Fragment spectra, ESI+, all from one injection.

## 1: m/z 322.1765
86.097:88 (C5H12N+) | 120.081:401 (C8H10N+) | 129.102:999 (C6H13N2O+) | 157.097:172 (C7H13N2O2+) | 166.086:354 (C9H12NO2+) | 322.174:68 (precursor)
Annotation: Likely formula C16H23N3O4 ([M+H]+, ion C16H24N3O4+). tR 3.9 min.

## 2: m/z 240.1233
84.081:36 (C5H10N+) | 86.097:157 (C5H12N+) | 107.085:32 (C8H11+) | 110.071:87 | 116.070:52 (C5H10NO2+) | 120.081:86 (C8H10N+) | 127.063:26 | 129.102:29 | 131.085:26 (C10H11+) | 133.065:35 (C9H9O+) | 138.055:56 (C7H8NO2+) | 148.112:90 (C10H14N+ loss of C2H4O4) | 151.075:61 (C9H11O2+ loss of C3H7NO2) | 152.071:129 (C8H10NO2+ loss of C4H8O2) | 166.061:31 | 176.107:82 (C11H14NO+ loss of CH2O2 + H2O) | 184.061:87 (C8H10NO4+ loss of C4H8) | 194.118:481 (C11H16NO2+ loss of CH2O2) | 210.110:40 | 222.113:51 (C12H16NO3+ loss of H2O) | 223.156:31 | 240.123:999 (precursor)
Annotation: Likely formula C12H17NO4 ([M+H]+, ion C12H18NO4+). Class: Carboxylic acids and derivatives. tR 4.0 min.

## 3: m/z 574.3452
84.081:107 (C5H10N+) | 86.097:999 (C5H12N+) | 129.102:123 (C6H13N2O+) | 148.060:82 (C5H10NO4+) | 185.165:400 (C10H21N2O+) | 187.144:92 (C9H19N2O2+) | 199.180:112 (C11H23N2O+) | 201.122:53 | 213.160:405 (C11H21N2O2+) | 215.139:167 (C10H19N2O3+) | 227.175:84 (C12H23N2O2+) | 231.098:53 (C9H15N2O5+) | 243.109:85 (C9H15N4O4+) | 249.108:158 (C9H17N2O6+) | 281.224:51 | 296.197:73 (C15H26N3O3+) | 312.130:52 (C12H18N5O5+) | 326.243:70 (C17H32N3O3+) | 344.180:55 | 362.193:95 (C15H28N3O7+) | 425.212:55 | 556.342:59
Annotation: Likely formula C26H47N5O9 ([M+H]+, ion C26H48N5O9+). tR 4.1 min.

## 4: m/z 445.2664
86.097:999 (C5H12N+) | 132.102:134 (C6H14NO2+) | 143.118:64 (C7H15N2O+) | 162.076:109 (C6H12NO4+) | 171.114:64 (C8H15N2O2+) | 171.149:882 (C9H19N2O+) | 185.129:54 (C9H17N2O2+) | 185.165:248 (C10H21N2O+) | 187.108:113 (C8H15N2O3+) | 199.144:359 (C10H19N2O2+) | 201.124:138 (C9H17N2O3+) | 203.139:93 (C9H19N2O3+) | 212.092:60 (C10H14NO4+) | 213.160:184 (C11H21N2O2+) | 215.103:85 (C9H15N2O4+) | 215.139:111 (C10H19N2O3+) | 229.118:71 (C10H17N2O4+) | 233.150:80 (C10H21N2O4+) | 243.134:117 (C11H19N2O4+) | 247.129:366 (C10H19N2O5+) | 275.161:90 | 314.171:143 (C14H24N3O5+)
Annotation: Likely formula C20H36N4O7 ([M+H]+, ion C20H37N4O7+). tR 4.0 min.

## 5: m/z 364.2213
84.044:47 (C4H6NO+) | 84.081:93 (C5H10N+) | 86.097:206 (C5H12N+) | 102.055:24 (C4H8NO2+) | 104.053:58 | 110.071:35 (C5H8N3+) | 116.071:122 (C5H10NO2+) | 117.074:22 | 120.081:84 (C8H10N+) | 132.102:24 (C6H14NO2+) | 138.053:256 (C5H9NNaO2+) | 152.058:23 | 154.084:65 (C6H13NNaO2+) | 160.080:112 | 205.100:50 | 219.150:27 (C13H19N2O+) | 221.127:90 | 233.097:43 | 233.149:51 (C10H21N2O4+) | 251.136:22 (C11H20N2NaO3+) | 267.168:504 (C12H24N2NaO3+ loss of C5H7NO) | 364.221:999 (precursor)
Annotation: Likely formula C17H31N3O4 ([M+Na]+, ion C17H31N3NaO4+). tR 4.0 min.

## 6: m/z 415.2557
84.081:64 (C5H10N+) | 86.097:999 (C5H12N+) | 116.071:179 (C5H10NO2+) | 159.113:79 (C7H15N2O2+) | 173.129:132 (C8H17N2O2+) | 181.134:165 (C10H17N2O+) | 185.165:277 (C10H21N2O+) | 187.108:91 (C8H15N2O3+) | 189.123:81 (C8H17N2O3+) | 199.181:80 (C11H23N2O+) | 201.124:129 (C9H17N2O3+) | 203.139:208 (C9H19N2O3+) | 209.129:67 (C11H17N2O2+) | 213.160:244 (C11H21N2O2+) | 215.139:65 (C10H19N2O3+) | 227.176:95 (C12H23N2O2+) | 282.181:56 (C14H24N3O3+) | 300.192:58 (C14H26N3O4+)
Annotation: Likely formula C19H34N4O6 ([M+H]+, ion C19H35N4O6+). tR 4.0 min.

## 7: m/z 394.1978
84.045:116 (C4H6NO+) | 84.081:67 (C5H10N+) | 86.097:169 (C5H12N+) | 102.055:270 (C4H8NO2+) | 116.071:78 (C5H10NO2+) | 120.044:70 (C7H6NO+) | 120.081:293 (C8H10N+) | 136.076:78 (C8H10NO+) | 166.086:300 (C9H12NO2+) | 183.113:74 (C9H15N2O2+) | 201.123:999 (C9H17N2O3+) | 203.117:49 (C12H15N2O+) | 229.119:655 (C10H17N2O4+) | 231.113:163 (C13H15N2O2+) | 277.119:302 (C14H17N2O4+) | 295.129:41 (C14H19N2O5+ loss of C5H9NO)
Annotation: Glu-Val-Phe, CC(C)C(NC(=O)C(N)CCC(=O)O)C(=O)NC(Cc1ccccc1)C(=O)O or a close isomer (C19H27N3O6, [M+H]+). tR 4.0 min.
Structure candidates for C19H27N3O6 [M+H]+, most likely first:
Glu-Val-Phe, CC(C)C(NC(=O)C(N)CCC(=O)O)C(=O)NC(Cc1ccccc1)C(=O)O (0.07)
Val-Glu-Phe, CC(C)C(N)C(=O)NC(CCC(=O)O)C(=O)NC(Cc1ccccc1)C(=O)O (0.03)
not listed (0.90)

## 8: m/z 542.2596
76.923:26 | 77.041:29 | 84.081:41 (C5H10N+) | 86.097:200 (C5H12N+) | 116.071:36 (C5H10NO2+) | 120.045:28 (C7H6NO+) | 120.081:55 (C8H10N+) | 129.103:47 (C6H13N2O+) | 129.901:34 | 174.801:29 | 183.149:86 (C10H19N2O+) | 211.144:40 (C11H19N2O2+) | 236.061:31 | 260.940:38 | 312.169:84 (C16H23N3NaO2+) | 358.175:92 (C17H25N3NaO4+) | 455.227:190 (C22H32N4NaO5+ loss of C3H5NO2) | 480.257:84 (C24H35N5NaO4+ loss of CH2O3) | 483.724:40 | 524.250:106 (C25H35N5NaO6+ loss of H2O) | 542.259:999 (precursor)
Annotation: Likely formula C25H37N5O7 ([M+Na]+, ion C25H37N5NaO7+). Class: Polypeptides. tR 4.0 min.

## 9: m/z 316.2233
86.097:867 (C5H12N+) | 132.102:50 (C6H14NO2+) | 157.134:999 (C8H17N2O+) | 185.129:253 (C9H17N2O2+)
Annotation: Likely formula C15H29N3O4 ([M+H]+, ion C15H30N3O4+). tR 4.1 min.
Structure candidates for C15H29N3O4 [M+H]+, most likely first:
Ala-Ile-Ile, CCC(C)C(NC(=O)C(NC(=O)C(C)N)C(C)CC)C(=O)O (0.08)
Ala-Ile-Leu, CCC(C)C(NC(=O)C(C)N)C(=O)NC(CC(C)C)C(=O)O (0.06)
Ala-Leu-Ile, CCC(C)C(NC(=O)C(CC(C)C)NC(=O)C(C)N)C(=O)O (0.05)
Ala-Leu-Leu, CC(C)CC(NC(=O)C(CC(C)C)NC(=O)C(C)N)C(=O)O (0.03)
not listed (0.78)

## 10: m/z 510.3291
86.097:174 (C5H12N+) | 116.071:165 (C5H10NO2+) | 141.102:95 (C7H13N2O+) | 169.097:133 (C8H13N2O2+) | 199.181:125 (C11H23N2O+) | 213.124:999 (C10H17N2O3+) | 227.176:88 (C12H23N2O2+) | 284.161:117 (C13H22N3O4+) | 466.263:72
Annotation: Likely formula C25H43N5O6 ([M+H]+, ion C25H44N5O6+). Class: Polypeptides. tR 4.0 min.

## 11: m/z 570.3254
86.097:877 (C5H12N+) | 116.071:381 (C5H10NO2+) | 129.102:509 (C6H13N2O+) | 168.077:239 (C7H10N3O2+) | 169.061:229 (C7H9N2O3+) | 186.087:435 (C7H12N3O3+) | 214.119:452 (C9H16N3O3+) | 225.098:416 (C9H13N4O3+) | 226.082:257 (C9H12N3O4+) | 242.151:243 (C11H20N3O3+) | 243.109:631 (C9H15N4O4+) | 296.172:668 (C13H22N5O3+) | 297.156:999 (C13H21N4O4+) | 314.182:355 (C13H24N5O4+) | 324.167:620 (C14H22N5O4+) | 325.151:621 (C14H21N4O5+) | 327.203:377 (C15H27N4O4+) | 342.178:813 (C14H24N5O5+) | 427.268:257 | 437.251:210 (C20H33N6O5+) | 438.235:272 (C20H32N5O6+) | 455.262:698 (C20H35N6O6+)
Annotation: Likely formula C25H43N7O8 ([M+H]+, ion C25H44N7O8+). Class: Polypeptides. tR 4.0 min.

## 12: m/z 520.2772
120.081:469 (C8H10N+) | 143.118:153 (C7H15N2O+) | 171.113:135 (C8H15N2O2+) | 203.103:999 (C8H15N2O4+) | 217.134:55 (C13H17N2O+) | 245.129:51 (C14H17N2O2+) | 350.171:181 (C17H24N3O5+)
Annotation: Likely formula C25H37N5O7 ([M+H]+, ion C25H38N5O7+). Class: Polypeptides. tR 4.0 min.

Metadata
Species named by the depositors: Coral
Acquired on: Q Exactive
Data set: Coral Organelles
